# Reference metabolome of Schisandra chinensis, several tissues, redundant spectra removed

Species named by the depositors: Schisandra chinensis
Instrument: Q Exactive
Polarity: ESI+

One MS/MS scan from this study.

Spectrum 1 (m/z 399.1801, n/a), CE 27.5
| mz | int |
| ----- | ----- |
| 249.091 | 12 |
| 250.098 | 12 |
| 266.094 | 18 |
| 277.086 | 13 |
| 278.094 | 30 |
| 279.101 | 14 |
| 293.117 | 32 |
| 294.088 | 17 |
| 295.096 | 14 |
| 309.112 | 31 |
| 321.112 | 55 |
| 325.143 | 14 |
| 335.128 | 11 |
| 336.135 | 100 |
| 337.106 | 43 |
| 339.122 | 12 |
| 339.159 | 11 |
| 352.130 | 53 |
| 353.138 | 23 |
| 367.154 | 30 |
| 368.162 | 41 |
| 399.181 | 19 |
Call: Ion formula C23H27O6+; adduct and structure open. Confidence 0.98.
Assigned peaks: 399.181 = C23H27O6+ precursor | 368.162 = C22H24O5+• | 367.154 = C22H23O5+ | 352.130 = C21H20O5+• | 339.159 = C21H23O4+ | 336.135 = C21H20O4+• | 335.128 = C21H19O4+ | 325.143 = C20H21O4+ | 321.112 = C20H17O4+ | 309.112 = C19H17O4+ | 295.096 = C18H15O4+ | 294.088 = C18H14O4+• | 278.094 = C18H14O3+• | 266.094 = C17H14O3+• | 250.098 = C17H14O2+• | 249.091 = C17H13O2+
